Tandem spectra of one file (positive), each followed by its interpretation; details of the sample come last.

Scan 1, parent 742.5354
184.0717 / 4, 195.0022 / 5, 265.2524 / 5 [C18H33O+], 267.2685 / 4 [C18H35O+], 308.2958 / 9 [C20H38NO+], 339.2902 / 4, 575.5021 / 4, 601.5223 / 14 [C39H69O4+], 602.5223 / 7, 603.5353 / 19 [C39H71O4+], 604.5378 / 8, 605.5497 / 100 [C39H73O4+], 606.5527 / 27, 739.6293 / 6
Annotation: Ion formula C41H77NO8P+; adduct and structure open. Likely class: Glycerophospholipids. Retention time: 9.2 min.

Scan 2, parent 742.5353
95.0847 / 4, 135.1174 / 3, 184.0736 / 6, 195.0017 / 6, 265.2521 / 7 [C18H33O+], 308.2958 / 6 [C20H38NO+], 339.2907 / 6 [C21H39O3+], 601.5195 / 24 [C39H69O4+], 602.5231 / 11, 603.5355 / 21 [C39H71O4+], 604.5409 / 6, 605.5502 / 100 [C39H73O4+], 606.5552 / 24, 739.6302 / 8
Annotation: Ion formula C41H77NO8P+; adduct and structure open. Likely class: Glycerophospholipids. Retention time: 9.3 min.

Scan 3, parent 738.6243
184.0741 / 76, 185.0735 / 9, 236.1486 / 8 [C10H22NO5+], 467.4116 / 7 [C29H55O4+], 474.3820 / 16, 475.3788 / 15, 500.3939 / 18 [C28H54NO6+], 501.4015 / 11, 601.5195 / 62, 602.5218 / 18, 603.5424 / 7, 735.5748 / 11, 736.5736 / 6, 738.6255 / 100 [C44H84NO7+ (precursor)]
Annotation: [M+H]+ of DGTS 34:1, C44H83NO7 (rule-based lipid annotation). Sum composition; the individual chains are not resolved. Retention time: 9.5 min.

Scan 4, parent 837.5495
123.1171 / 2, 184.0723 / 5, 239.2372 / 6 [C16H31O+], 265.2521 / 7 [C18H33O+], 313.2726 / 3, 575.5031 / 5 [C37H67O4+], 577.5182 / 100 [C37H69O4+], 578.5223 / 42, 579.5280 / 12
Annotation: Ion C43H82O13P+, likely [M+H]+ of C43H81O13P; structure open. Likely class: Glycerophospholipids. Retention time: 9.8 min.

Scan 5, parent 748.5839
184.0731 / 100, 185.0764 / 7, 265.2544 / 6, 267.2671 / 3, 308.2941 / 5 [C20H38NO+], 339.2906 / 4, 577.5202 / 8 [C37H69O4+], 604.5385 / 4, 605.5521 / 67 [C39H73O4+], 606.5513 / 31, 607.5579 / 5, 745.6312 / 31, 746.6356 / 19, 748.5840 / 10 [C41H83NO8P+ (precursor)]
Annotation: Ion formula C41H83NO8P+; adduct and structure open. Likely class: Glycerophospholipids. Retention time: 10.0 min.

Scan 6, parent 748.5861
184.0731 / 100, 185.0760 / 5, 265.2512 / 3, 267.2708 / 2, 308.2958 / 4, 339.2861 / 3, 577.5219 / 5, 605.5510 / 55 [C39H73O4+], 606.5559 / 21, 607.5574 / 5, 745.6320 / 22, 746.6343 / 13, 748.5892 / 11 [C41H83NO8P+ (precursor)]
Annotation: phosphatidylcholine; PC 33:0; C41H82NO8P; [M+H]+. Retention time: 10.1 min.

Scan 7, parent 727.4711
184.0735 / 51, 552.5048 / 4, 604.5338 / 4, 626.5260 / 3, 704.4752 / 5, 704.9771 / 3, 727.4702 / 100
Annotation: Unknown. Retention time: 10.1 min.

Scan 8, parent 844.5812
175.1331 / 2 [C9H19O3+], 184.0742 / 33, 185.0767 / 4, 215.1416 / 3, 247.0858 / 3, 795.5395 / 2, 844.5809 / 100 [C49H83NO8P+ (precursor)]
Annotation: Level 4: C49H83NO8P+. Retention time: 10.5 min.

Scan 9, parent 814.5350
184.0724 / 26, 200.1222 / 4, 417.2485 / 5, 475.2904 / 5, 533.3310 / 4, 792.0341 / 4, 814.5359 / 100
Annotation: Ion formula C45H78NNaO8P+; adduct and structure open. Likely class: Glycerophospholipids. This ion alone may not settle the call. Retention time: 10.6 min.

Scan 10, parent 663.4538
363.1715 / 5, 383.1393 / 7 [C22H24O4P+], 439.2055 / 35 [C26H32O4P+], 440.2072 / 12, 495.2677 / 100 [C30H40O4P+], 496.2724 / 39, 497.2788 / 6, 551.2317 / 4, 551.3293 / 70 [C34H48O4P+], 552.3360 / 24 [C34H49O4P+•], 607.3921 / 60 [C38H56O4P+ (loss of C4H8)], 608.3917 / 22, 609.3921 / 7, 663.4570 / 25 [C42H64O4P+ (precursor)]
Annotation: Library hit: Tris(2,4-di-tert-butylphenyl)phosphate; C42H63O4P; [M+H]+; CC(C)(C)c1ccc(OP(=O)(Oc2ccc(C(C)(C)C)cc2C(C)(C)C)Oc2ccc(C(C)(C)C)cc2C(C)(C)C)c(C(C)(C)C)c1. No standard was run, so an isomer is possible. Class: Organic acids and derivatives / Organic phosphoric acids and derivatives. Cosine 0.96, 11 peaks. Retention time: 11.8 min.

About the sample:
Acquired on: maXis
Study design: Global FoodOmics survey of grain, nut, seed and legume foods, each extracted with ethanol and profiled by untargeted LC-MS/MS. The runs compare food types; no intervention is applied.
Sample: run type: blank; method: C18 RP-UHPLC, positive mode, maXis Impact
Project: GFOP - Food - Plate11 grain nut
